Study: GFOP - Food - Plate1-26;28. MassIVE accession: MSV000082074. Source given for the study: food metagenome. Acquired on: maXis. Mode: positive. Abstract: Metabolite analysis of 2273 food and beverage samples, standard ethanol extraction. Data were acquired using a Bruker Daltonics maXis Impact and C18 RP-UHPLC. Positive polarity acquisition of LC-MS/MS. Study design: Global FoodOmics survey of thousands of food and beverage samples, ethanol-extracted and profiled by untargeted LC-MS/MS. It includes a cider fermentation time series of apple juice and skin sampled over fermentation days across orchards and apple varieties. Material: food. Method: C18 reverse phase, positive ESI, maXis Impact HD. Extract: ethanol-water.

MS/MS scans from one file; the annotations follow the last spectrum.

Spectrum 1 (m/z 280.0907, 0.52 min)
{"peak_list": [[72.081, 0.03], [84.079, 0.04, "C5H10N+"], [86.095, 0.10, "C5H12N+"], [98.918, 0.04], [104.106, 0.35, "C5H14NO+ choline"], [114.093, 0.06], [134.016, 0.03], [136.048, 0.03], [146.979, 0.04], [150.078, 0.03], [160.031, 0.04], [161.065, 0.04], [162.050, 0.05], [176.041, 0.02], [176.992, 0.03], [198.113, 0.07], [216.121, 0.17], [221.017, 1.00, "C5H11NaO6P+ loss of C3H9N"], [222.019, 0.06], [244.119, 0.07], [262.130, 0.04], [280.088, 0.04, "C8H20NNaO6P+ (precursor)"]]}
Spectrum 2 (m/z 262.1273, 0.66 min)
{"peak_list": [[84.045, 0.10, "C4H6NO+"], [84.080, 0.24, "C5H10N+"], [85.030, 0.10], [86.096, 0.21, "C5H12N+"], [87.031, 0.12], [97.027, 0.10, "C5H5O2+"], [114.090, 0.14, "C6H12NO+"], [130.049, 0.33, "C5H8NO3+"], [130.084, 0.14, "C6H12NO2+"], [132.075, 0.13], [132.102, 0.09, "C6H14NO2+"], [137.046, 0.11], [143.056, 0.12], [147.073, 0.10], [150.090, 0.10, "C9H12NO+"], [154.083, 0.12], [156.100, 0.09, "C8H14NO2+"], [161.066, 0.17], [198.110, 0.26, "C10H16NO3+ loss of CH2O2 + H2O"], [216.123, 1.00, "C10H18NO4+ loss of CH2O2"], [217.124, 0.09], [244.119, 0.20]]}
Spectrum 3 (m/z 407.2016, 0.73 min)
{"peak_list": [[128.106, 0.03], [132.064, 0.14, "C5H10NO3+"], [137.045, 0.11, "C4H9O5+"], [138.055, 0.02], [144.065, 0.02], [164.105, 0.10, "C10H14NO+"], [170.117, 0.02], [186.075, 0.04, "C8H12NO4+"], [194.117, 0.06, "C11H16NO2+"], [196.132, 0.02], [212.127, 0.16, "C11H18NO3+"], [230.138, 1.00, "C11H20NO4+"], [231.140, 0.11], [245.149, 0.07, "C11H21N2O4+"], [248.149, 0.09, "C11H22NO5+"], [258.098, 0.03], [323.160, 0.38, "C16H23N2O5+ loss of CH8O4"], [324.162, 0.07], [353.171, 0.04, "C17H25N2O6+ loss of 3 H2O"], [371.180, 0.35, "C17H27N2O7+ loss of 2 H2O"], [372.185, 0.06], [389.193, 0.08]]}
Spectrum 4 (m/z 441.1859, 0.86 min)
{"peak_list": [[120.079, 0.26, "C8H10N+"], [127.085, 0.08, "C6H11N2O+"], [132.064, 0.24, "C5H10NO3+"], [132.099, 0.05], [144.077, 0.05], [162.090, 0.05, "C10H12NO+"], [171.078, 0.06, "C12H11O+"], [198.089, 0.15, "C13H12NO+"], [219.132, 0.10, "C9H19N2O4+"], [220.116, 0.13, "C9H18NO5+"], [228.100, 0.07, "C14H14NO2+"], [246.111, 0.14, "C14H16NO3+"], [258.096, 0.05, "C11H16NO6+"], [264.121, 1.00, "C14H18NO4+"], [265.124, 0.18], [279.132, 0.12, "C14H19N2O4+"], [357.143, 0.46, "C19H21N2O5+ loss of CH8O4"], [358.147, 0.10], [387.154, 0.05, "C20H23N2O6+ loss of 3 H2O"], [405.165, 0.43, "C20H25N2O7+ loss of 2 H2O"], [406.168, 0.10], [423.174, 0.09, "C20H27N2O8+ loss of H2O"]]}
Spectrum 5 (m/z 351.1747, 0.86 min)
{"peak_list": [[86.095, 0.31, "C5H12N+"], [97.028, 0.10, "C5H5O2+"], [108.043, 0.55, "C6H6NO+"], [120.080, 0.18, "C8H10N+"], [132.101, 0.44, "C6H14NO2+"], [136.038, 0.09, "C7H6NO2+"], [138.053, 0.18, "C7H8NO2+"], [140.069, 0.21, "C7H10NO2+"], [143.116, 0.28, "C7H15N2O+"], [154.049, 0.09, "C7H8NO3+"], [156.064, 0.28, "C7H10NO3+"], [164.106, 0.08, "C10H14NO+"], [174.075, 0.22, "C7H12NO4+"], [189.123, 0.14, "C8H17N2O3+"], [220.115, 0.08, "C9H18NO5+"], [221.126, 0.81, "C12H17N2O2+"], [222.128, 0.09], [251.138, 0.11, "C13H19N2O3+"], [267.133, 1.00, "C13H19N2O4+ loss of CH8O4"], [268.136, 0.11], [269.146, 0.11, "C13H21N2O4+ loss of CH6O4"], [315.154, 0.13, "C14H23N2O6+ loss of 2 H2O"]]}
Spectrum 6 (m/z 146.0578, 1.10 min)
{"peak_list": [[65.037, 0.02], [66.047, 0.02], [89.038, 0.06, "C7H5+ loss of C2H3NO"], [90.045, 0.06], [91.053, 1.00, "C7H7+ loss of C2HNO"], [92.057, 0.09], [103.052, 0.05, "C8H7+ loss of HNCO"], [104.053, 0.02], [105.045, 0.02], [115.052, 0.31], [116.052, 0.09], [117.056, 0.93], [118.063, 0.79, "C8H8N+ loss of CO"], [119.066, 0.07], [127.053, 0.03], [128.049, 0.05, "C9H6N+ loss of H2O"], [129.051, 0.03], [142.063, 0.09], [143.071, 0.43], [144.078, 0.54], [146.060, 0.04, "C9H8NO+ (precursor)"]]}
Spectrum 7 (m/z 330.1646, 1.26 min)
{"peak_list": [[84.044, 0.29, "C4H6NO+"], [86.096, 0.67, "C5H12N+"], [87.100, 0.04], [88.038, 0.04, "C3H6NO2+"], [106.049, 0.27, "C3H8NO3+"], [116.068, 0.03], [120.080, 0.04, "C8H10N+"], [129.064, 0.09, "C5H9N2O2+"], [129.101, 0.03], [132.079, 0.06, "C9H10N+"], [141.064, 0.12, "C6H9N2O2+"], [152.106, 0.05, "C9H14NO+"], [155.078, 0.03], [162.090, 0.03], [187.142, 0.06, "C9H19N2O2+"], [197.127, 1.00, "C10H17N2O2+"], [198.129, 0.10], [201.123, 0.03], [219.132, 0.04], [225.121, 0.06, "C11H17N2O3+"], [264.121, 0.06], [292.114, 0.04]]}
Spectrum 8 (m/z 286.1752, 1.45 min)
{"peak_list": [[70.064, 0.10, "C4H8N+"], [86.096, 0.59, "C5H12N+"], [116.069, 0.60, "C5H10NO2+"], [117.070, 0.03], [129.097, 0.03], [135.041, 0.04], [143.050, 0.03], [143.116, 1.00, "C7H15N2O+"], [144.118, 0.08], [152.052, 0.07], [170.021, 0.03], [181.046, 0.13], [201.051, 0.06], [211.085, 0.03], [225.076, 0.14]]}
Spectrum 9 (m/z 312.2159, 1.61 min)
{"peak_list": [[84.080, 0.10, "C5H10N+"], [86.097, 0.11, "C5H12N+"], [102.091, 0.39, "C5H12NO+"], [105.071, 0.16], [115.038, 0.09, "C5H7O3+"], [119.085, 0.10, "C9H11+"], [120.082, 0.09], [123.116, 0.18, "C9H15+"], [131.082, 0.19], [133.101, 0.08, "C10H13+"], [135.080, 0.24, "C9H11O+"], [145.097, 0.10], [147.080, 0.29, "C10H11O+"], [149.093, 0.30, "C10H13O+"], [163.110, 0.10, "C11H15O+"], [165.088, 0.18, "C10H13O2+"], [171.075, 0.09], [173.094, 0.19], [191.103, 0.29], [253.142, 1.00, "C14H21O4+ loss of C3H9N"], [254.147, 0.11], [312.217, 0.51, "C17H30NO4+ (precursor)"]]}
Spectrum 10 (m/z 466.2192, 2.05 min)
{"peak_list": [[120.078, 0.12, "C8H10N+"], [130.064, 0.11, "C9H8N+"], [148.061, 0.12], [150.089, 0.57, "C9H12NO+"], [171.077, 0.12], [180.101, 0.25, "C10H14NO2+"], [182.115, 0.16, "C10H16NO2+"], [187.062, 0.11], [188.070, 0.36, "C11H10NO2+"], [198.112, 0.43, "C10H16NO3+"], [205.096, 0.22, "C11H13N2O2+"], [216.121, 1.00, "C10H18NO4+"], [217.126, 0.15], [225.121, 0.11, "C11H17N2O3+"], [283.107, 0.15], [382.175, 0.89, "C21H24N3O4+ loss of CH8O4"], [383.180, 0.22], [412.186, 0.17, "C22H26N3O5+ loss of 3 H2O"], [430.200, 0.40], [431.203, 0.11], [448.206, 0.16, "C22H30N3O7+ loss of H2O"], [464.214, 0.34]]}
Spectrum 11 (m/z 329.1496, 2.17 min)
{"peak_list": [[91.054, 0.08, "C7H7+ benzyl/tropylium"], [103.052, 0.01], [110.013, 0.01], [118.064, 0.02], [119.048, 0.16, "C8H7O+"], [120.053, 0.01], [120.079, 0.10, "C8H10N+ phenylalanine immonium"], [132.079, 0.02], [136.024, 0.01], [136.074, 1.00, "C8H10NO+ tyrosine immonium"], [137.077, 0.09], [138.082, 0.02], [166.083, 0.02]]}
Spectrum 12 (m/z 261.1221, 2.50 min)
{"peak_list": [[84.047, 0.02], [86.060, 0.15], [86.097, 0.03], [103.053, 0.10, "C8H7+"], [114.054, 0.17, "C5H8NO2+"], [116.069, 0.02], [120.079, 1.00, "C8H10N+"], [121.082, 0.09], [126.042, 0.03], [131.046, 0.03], [132.100, 0.02], [142.071, 0.02], [148.074, 0.02], [149.012, 0.02], [153.067, 0.02], [158.032, 0.03], [169.059, 0.06], [170.067, 0.63], [170.094, 0.07], [171.070, 0.06], [233.127, 0.06, "C13H17N2O2+ loss of CO"], [261.121, 0.13, "C14H17N2O3+ (precursor)"]]}
Spectrum 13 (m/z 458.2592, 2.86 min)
{"peak_list": [[70.066, 0.03], [86.060, 0.19, "C4H8NO+"], [86.096, 0.08, "C5H12N+"], [116.070, 0.03], [128.108, 0.08], [129.101, 0.07, "C6H13N2O+"], [143.080, 0.23, "C6H11N2O2+"], [143.116, 0.19, "C7H15N2O+"], [144.080, 0.03], [171.075, 0.38, "C7H11N2O3+"], [172.081, 0.06], [175.107, 0.12, "C7H15N2O3+"], [177.097, 0.03], [189.084, 0.04], [270.144, 0.04], [288.155, 1.00], [289.160, 0.12], [290.163, 0.03]]}
Spectrum 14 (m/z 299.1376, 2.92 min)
{"peak_list": [[103.054, 0.09, "C8H7+"], [104.056, 0.03], [107.050, 0.13], [114.053, 0.05, "C5H8NO2+"], [116.070, 0.06, "C5H10NO2+"], [117.055, 0.05, "C5H9O3+"], [120.080, 0.42, "C8H10N+"], [125.069, 0.05, "C6H9N2O+"], [130.063, 0.21, "C9H8N+"], [132.079, 0.46, "C9H10N+"], [142.062, 0.12], [144.083, 0.06], [159.090, 1.00, "C10H11N2+"], [160.078, 0.03], [170.060, 0.11, "C11H8NO+"], [172.077, 0.03], [253.131, 0.04], [285.120, 0.03], [299.139, 0.09, "C17H19N2O3+ (precursor)"]]}
Spectrum 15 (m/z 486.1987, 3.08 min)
{"peak_list": [[105.032, 0.03], [160.060, 0.26, "C6H10NO4+"], [161.063, 0.03], [188.092, 0.01], [202.108, 0.50], [203.110, 0.07], [220.118, 1.00], [221.121, 0.14], [222.125, 0.01], [486.198, 0.41]]}
Spectrum 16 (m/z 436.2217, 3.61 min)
{"peak_list": [[145.027, 0.14, "C9H5O2+"], [146.034, 0.13, "C7H4N3O+"], [155.116, 0.07, "C8H15N2O+"], [202.085, 0.07, "C12H12NO2+"], [203.092, 0.12], [263.068, 0.07, "C17H11O3+"], [264.121, 0.06, "C14H18NO4+"], [265.084, 0.41, "C17H13O3+"], [266.087, 0.06], [290.079, 0.16, "C18H12NO3+"], [291.063, 0.56, "C18H11O4+"], [292.066, 0.12], [293.078, 0.12, "C18H13O4+"], [347.138, 0.15, "C21H19N2O3+ loss of C4H11NO"], [348.122, 0.99, "C21H18NO4+ loss of C4H12N2"], [349.125, 0.24], [362.138, 0.08, "C22H20NO4+ loss of C3H10N2"], [365.148, 0.07, "C21H21N2O4+ loss of C4H9N"], [418.210, 0.09, "C25H28N3O3+ loss of H2O"], [419.195, 0.66, "C25H27N2O4+ loss of NH3"], [420.198, 0.21], [436.222, 1.00, "C25H30N3O4+ (precursor)"]]}
Spectrum 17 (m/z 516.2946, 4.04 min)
{"peak_list": [[126.020, 1.00, "C2H8NO3S+"], [147.115, 0.12, "C11H15+"], [159.114, 0.25, "C12H15+"], [161.130, 0.20, "C12H17+"], [173.130, 0.09, "C13H17+"], [175.146, 0.07, "C13H19+"], [185.128, 0.07], [199.145, 0.11, "C15H19+"], [208.062, 0.19, "C7H14NO4S+"], [213.160, 0.09, "C16H21+"], [309.254, 0.07, "C23H33+"], [319.239, 0.18], [337.249, 0.54, "C24H33O+"], [338.254, 0.17], [339.262, 0.08, "C24H35O+"], [355.261, 0.46], [356.262, 0.17], [462.263, 0.49, "C26H40NO4S+ loss of 3 H2O"], [463.266, 0.17], [464.277, 0.24], [480.274, 0.42, "C26H42NO5S+ loss of 2 H2O"], [481.278, 0.15]]}
Spectrum 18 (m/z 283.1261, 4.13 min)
{"peak_list": [[107.058, 0.06, "C6H7N2+"], [108.029, 0.06, "C2H6NO4+"], [109.037, 0.20, "C5H5N2O+"], [121.038, 0.40, "C6H5N2O+"], [135.053, 0.22, "C7H7N2O+"], [135.090, 0.06, "C8H11N2+"], [139.047, 1.00, "C6H7N2O2+"], [140.053, 0.07], [153.100, 0.14, "C8H13N2O+"], [163.085, 0.38, "C9H11N2O+"], [165.099, 0.07], [167.042, 0.10, "C7H7N2O3+"], [177.100, 0.49, "C10H13N2O+"], [178.103, 0.10], [181.094, 0.11, "C9H13N2O2+"], [182.101, 0.06], [195.108, 0.08], [199.037, 0.10], [209.091, 0.26, "C10H13N2O3+ loss of C3H6O2"], [223.105, 0.60, "C11H15N2O3+ loss of C2H4O2"], [224.108, 0.08], [225.116, 0.07]]}
Spectrum 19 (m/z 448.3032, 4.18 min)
{"peak_list": [[121.099, 0.11, "C9H13+"], [133.100, 0.14, "C10H13+"], [145.098, 0.15, "C11H13+"], [147.115, 0.22, "C11H15+"], [149.133, 0.13, "C11H17+"], [158.078, 0.17, "C7H12NO3+"], [159.114, 0.39, "C12H15+"], [161.131, 0.33, "C12H17+"], [173.131, 0.23, "C13H17+"], [177.124, 0.18, "C12H17O+"], [185.131, 0.20, "C14H17+"], [199.146, 0.23, "C15H19+"], [209.130, 0.13, "C16H17+"], [213.159, 0.16], [319.240, 0.49, "C24H31+"], [320.242, 0.13], [337.251, 1.00, "C24H33O+"], [338.254, 0.25], [355.259, 0.50, "C24H35O2+ loss of C2H7NO3"], [356.262, 0.12], [412.283, 0.50, "C26H38NO3+ loss of 2 H2O"], [430.292, 0.33, "C26H40NO4+ loss of H2O"]]}
Spectrum 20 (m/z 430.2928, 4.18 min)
{"peak_list": [[131.082, 0.15], [133.099, 0.18, "C10H13+"], [135.114, 0.26, "C10H15+"], [145.100, 0.15, "C11H13+"], [147.115, 0.34, "C11H15+"], [157.101, 0.20, "C12H13+"], [159.114, 0.54, "C12H15+"], [161.131, 0.41, "C12H17+"], [173.131, 0.29, "C13H17+"], [175.110, 0.21, "C12H15O+"], [177.124, 0.16, "C12H17O+"], [185.128, 0.17], [189.129, 0.16], [199.145, 0.27, "C15H19+"], [213.160, 0.25, "C16H21+"], [319.241, 0.52, "C24H31+"], [337.249, 1.00, "C24H33O+ loss of C2H7NO3"], [338.253, 0.37], [355.262, 0.45, "C24H35O2+ loss of C2H5NO2"], [412.282, 0.32, "C26H38NO3+ loss of H2O"], [428.350, 0.20], [430.293, 0.21, "C26H40NO4+ (precursor)"]]}
Spectrum 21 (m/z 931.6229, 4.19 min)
{"peak_list": [[159.115, 0.01], [161.131, 0.01], [319.239, 0.03], [337.250, 0.13, "C24H33O+"], [338.254, 0.03], [355.261, 0.09, "C24H35O2+"], [356.265, 0.02], [400.282, 0.01], [412.283, 0.32], [413.286, 0.09], [414.290, 0.01], [430.293, 1.00, "C26H40NO4+"], [431.296, 0.28], [432.299, 0.04], [448.304, 0.24, "C26H42NO5+"], [449.306, 0.06], [450.309, 0.01], [466.195, 0.08, "C30H28NO4+"], [466.314, 0.13, "C26H44NO6+"], [467.198, 0.03], [467.316, 0.04], [488.295, 0.02]]}
Spectrum 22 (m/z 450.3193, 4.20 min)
{"peak_list": [[133.099, 0.21, "C10H13+"], [135.115, 0.21, "C10H15+"], [145.099, 0.14, "C11H13+"], [147.115, 0.25, "C11H15+"], [149.130, 0.18, "C11H17+"], [158.079, 0.19, "C7H12NO3+"], [159.115, 0.23, "C12H15+"], [161.130, 0.34, "C12H17+"], [175.146, 0.23, "C13H19+"], [177.126, 0.16, "C12H17O+"], [199.146, 0.13, "C15H19+"], [201.161, 0.25, "C15H21+"], [211.146, 0.16, "C16H19+"], [213.162, 0.24, "C16H21+"], [215.177, 0.23, "C16H23+"], [254.201, 0.16], [321.256, 0.51, "C24H33+"], [322.259, 0.13], [339.266, 1.00, "C24H35O+"], [340.269, 0.30], [414.298, 0.58, "C26H40NO3+ loss of 2 H2O"], [415.301, 0.19]]}
Spectrum 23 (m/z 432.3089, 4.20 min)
{"peak_list": [[107.084, 0.23, "C8H11+"], [133.100, 0.30, "C10H13+"], [135.115, 0.36, "C10H15+"], [145.099, 0.23, "C11H13+"], [147.115, 0.48, "C11H15+"], [149.130, 0.24, "C11H17+"], [158.080, 0.28, "C7H12NO3+"], [159.115, 0.34, "C12H15+"], [161.131, 0.47, "C12H17+"], [175.146, 0.33, "C13H19+"], [177.125, 0.27, "C12H17O+"], [185.130, 0.19, "C14H17+"], [201.161, 0.35, "C15H21+"], [213.162, 0.31, "C16H21+"], [215.178, 0.25, "C16H23+"], [229.157, 0.19, "C16H21O+"], [321.255, 0.68, "C24H33+"], [339.265, 1.00, "C24H35O+ loss of C2H7NO3"], [340.269, 0.31], [414.299, 0.62, "C26H40NO3+ loss of H2O"], [415.302, 0.19], [430.366, 0.55]]}
Spectrum 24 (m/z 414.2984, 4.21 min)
{"peak_list": [[107.083, 0.44, "C8H11+"], [119.083, 0.40, "C9H11+"], [121.100, 0.42, "C9H13+"], [131.084, 0.30, "C10H11+"], [133.099, 0.70, "C10H13+"], [135.115, 0.62, "C10H15+"], [145.099, 0.40, "C11H13+"], [147.115, 0.84, "C11H15+"], [149.130, 0.52, "C11H17+"], [158.080, 0.43, "C7H12NO3+"], [159.115, 0.57, "C12H15+"], [161.130, 1.00, "C12H17+"], [163.111, 0.37, "C11H15O+"], [163.144, 0.31], [175.146, 0.76, "C13H19+"], [177.126, 0.48, "C12H17O+"], [187.145, 0.32, "C14H19+"], [201.162, 0.79, "C15H21+"], [215.178, 0.57, "C16H23+"], [321.256, 0.59, "C24H33+ loss of C2H7NO3"], [339.265, 1.00, "C24H35O+ loss of C2H5NO2"], [414.299, 0.60, "C26H40NO3+ (precursor)"]]}
Spectrum 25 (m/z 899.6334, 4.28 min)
{"peak_list": [[135.114, 0.01], [158.079, 0.02], [161.131, 0.01], [175.146, 0.01], [201.162, 0.02], [252.157, 0.02], [321.254, 0.03], [339.266, 0.13, "C24H35O+"], [340.271, 0.03], [355.262, 0.01], [357.278, 0.01], [414.299, 1.00, "C26H40NO3+"], [415.301, 0.27], [416.303, 0.04], [430.293, 0.05, "C26H40NO4+"], [431.296, 0.01], [432.309, 0.27, "C26H42NO4+"], [433.313, 0.08], [434.315, 0.01], [448.305, 0.04], [449.307, 0.01], [450.318, 0.03]]}

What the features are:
1 (280.0907): [M+Na]+ of C8H20NO6P: Glycero-3-phosphocholine, C[N+](C)(C)CCOP(=O)([O-])OCC(O)CO. Likely class: Glycerophospholipids. Confidence 0.91.
Structure candidates for C8H20NO6P [M+Na]+, most likely first: Glycero-3-phosphocholine, C[N+](C)(C)CCOP(=O)([O-])OCC(O)CO 91%; not listed 9%
2 (262.1273): The ion is C11H20NO6+.
Structure candidates for C11H21NO7 [M+H-H2O]+, most likely first: CC(C)C(NCC(=O)C(O)C(O)C(O)CO)C(=O)O 14%; N-(1-deoxy-fructopyranos-1-yl)-valine betaine, CC(C)C(NCC1(O)OCC(O)C(O)C1O)C(=O)O 8%; N-(1-Deoxy-1-fructosyl)valine, CC(C)C(NCC1(O)OC(CO)C(O)C1O)C(=O)O 7%; not listed 71%
3 (407.2016): Ion C17H31N2O9+, likely [M+H]+ of C17H30N2O9; structure open.
4 (441.1859): Ion C20H29N2O9+, likely [M+H]+ of C20H28N2O9; structure open.
Structure candidates for C20H28N2O9 [M+H]+, most likely first: O=C(CNC(Cc1ccccc1)C(=O)N1CC(O)CC1C(=O)O)C(O)C(O)C(O)CO (in silico) 19%; not listed 81%
5 (351.1747): Ion C14H27N2O8+, likely [M+H]+ of C14H26N2O8; structure open. Likely class: Carboxylic acids and derivatives. Confidence 0.95.
6 (146.0578): The ion is C9H8NO+. Likely class: Indoles and derivatives.
7 (330.1646): The ion is C14H24N3O6+.
Structure candidates, most likely first: Glu-Leu-Ser, CC(C)CC(NC(=O)C(N)CCC(=O)O)C(=O)NC(CO)C(=O)O as [M+H-H2O]+ 12%; CC(C)CC(NC(=O)C1CCC(=O)N1)C(=O)NC(CO)C(=O)O as [M+H]+ (in silico) 7%; Glu-Ile-Ser, CCC(C)C(NC(=O)C(N)CCC(=O)O)C(=O)NC(CO)C(=O)O as [M+H-H2O]+ 4%; not listed 77%
8 (286.1752): Ion C13H24N3O4+, likely [M+H]+ of C13H23N3O4; structure open. Likely class: Carboxylic acids and derivatives.
Structure candidates for C13H23N3O4 [M+H]+, most likely first: Gly-Leu-Pro, CC(C)CC(NC(=O)CN)C(=O)N1CCCC1C(=O)O 26%; Gly-Ile-Pro, CCC(C)C(NC(=O)CN)C(=O)N1CCCC1C(=O)O 11%; CC(C)CC(N)C(=O)NCC(=O)N1CCCC1C(=O)O 5%; not listed 58%
9 (312.2159): Ion C17H30NO4+, likely [M]+ of C17H30NO4; structure open. Confidence 0.91.
Structure candidates for C17H30NO4 [M]+, most likely first: C[N+](C)(C)CCOC(=O)CC1CCC(=O)C1CC=CCCO (in silico) 11%; not listed 89%
10 (466.2192): Ion C22H32N3O8+, likely [M+H]+ of C22H31N3O8; structure open.
Structure candidates for C22H31N3O8 [M+H]+, most likely first: CC(C)C(NCC(=O)C(O)C(O)C(O)CO)C(=O)NC(Cc1c[nH]c2ccccc12)C(=O)O (in silico) 12%; CC(C)C(NCC1(O)OC(CO)C(O)C1O)C(=O)NC(Cc1c[nH]c2ccccc12)C(=O)O (in silico) 7%; not listed 81%
11 (329.1496): Putatively Tyr-Phe (C18H20N2O4, [M+H]+): NC(Cc1ccc(O)cc1)C(=O)NC(Cc1ccccc1)C(=O)O
12 (261.1221): [M+H]+ of C14H16N2O3. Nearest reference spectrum cyclo(Phe-4-Hyp), O=C1NC(Cc2ccccc2)C(=O)N2CC(O)CC12; the fit is partial, so an isomer is as likely.
13 (458.2592): Ion C20H36N5O7+, likely [M+H]+ of C20H35N5O7; structure open. Confidence 0.98.
14 (299.1376): Ion C17H19N2O3+, likely [M+H]+ of C17H18N2O3; structure open. Confidence 0.78.
Structure candidates for C17H18N2O3 [M+H]+, most likely first: 2-(hex-5-ynoylamino)-3-(1H-indol-3-yl)propanoic acid, C#CCCCC(=O)NC(Cc1c[nH]c2ccccc12)C(=O)O 46%; O=C(NC(Cc1c[nH]c2ccccc12)C(=O)O)C1CC=CC1 8%; not listed 46%
15 (486.1987): The ion is C20H33NNaO11+. This ion alone may not settle the call.
16 (436.2217): Ion C25H30N3O4+, likely [M+H]+ of C25H29N3O4; structure open. Confidence 0.98.
Structure candidates for C25H29N3O4 [M+H]+, most likely first: Cadabicine, O=C1C=Cc2ccc(O)c(c2)Oc2ccc(cc2)C=CC(=O)NCCCNCCCCN1 28%; O=C1C=Cc2ccc(cc2)Oc2cc(ccc2O)C=CC(=O)NCCCNCCCCN1 (in silico) 8%; not listed 64%
17 (516.2946): Ion C26H46NO7S+, likely [M+H]+ of C26H45NO7S; structure open.
Structure candidates for C26H45NO7S [M+H]+, most likely first: taurohyocholic acid, CC(CCC(=O)NCCS(=O)(=O)O)C1CCC2C3C(O)C(O)C4CC(O)CCC4(C)C3CCC12C 30%; CC(CCC(=O)NCCS(=O)(=O)O)C1CCC2C3(O)CCC4CC(O)CCC4(C)C3CC(O)C12C 5%; CC(CCC(=O)NCCS(=O)(=O)O)C1CCC2C3CC(O)C4CC(O)CCC4(C)C3CC(O)C12C 3%; not listed 62%
18 (283.1261): Ion C13H19N2O5+, likely [M+H]+ of C13H18N2O5; structure open.
19 (448.3032): The ion is C26H42NO5+. Possibly an in-source product of 21.
20 (430.2928): The ion is C26H40NO4+. Confidence 1.00. May be an in-source fragment of 19.
21 (931.6229): The ion is C52H87N2O12+. Likely class: Steroids and steroid derivatives. Confidence 1.00.
Structure candidates for C26H43NO6 [2M+H]+, most likely first: glycocholic acid, CC(CCC(=O)NCC(=O)O)C1CCC2C3C(O)CC4CC(O)CCC4(C)C3CC(O)C12C 30%; not listed 70%
22 (450.3193): C26H43NO5, seen as [M+H]+. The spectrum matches Glycoursodeoxycholic acid, C12(C)CCC3C(C(O)CC4CC(O)CCC43C)C1CCC2C(C)CCC(=O)NCC(=O)O (MSI level 2). Ambiguous: glycodeoxycholic acid (CC(CCC(=O)NCC(=O)O)C1CCC2C3CCC4CC(O)CCC4(C)C3CC(O)C12C) fits too.
23 (432.3089): The ion is C26H42NO4+. May be an in-source fragment.
24 (414.2984): The ion is C26H40NO3+. May be an in-source fragment. Possibly an in-source product of 22.
25 (899.6334): The ion is C52H87N2O10+.
Structure candidates for C26H43NO5 [2M+H]+, most likely first: Glycoursodeoxycholic acid, CC(CCC(=O)NCC(=O)O)C1CCC2C3C(O)CC4CC(O)CCC4(C)C3CCC12C 30%; glycodeoxycholic acid, CC(CCC(=O)NCC(=O)O)C1CCC2C3CCC4CC(O)CCC4(C)C3CC(O)C12C 6%; Glycohyodeoxycholic acid, CC(CCC(=O)NCC(=O)O)C1CCC2C3CC(O)C4CC(O)CCC4(C)C3CCC12C 5%; not listed 59%
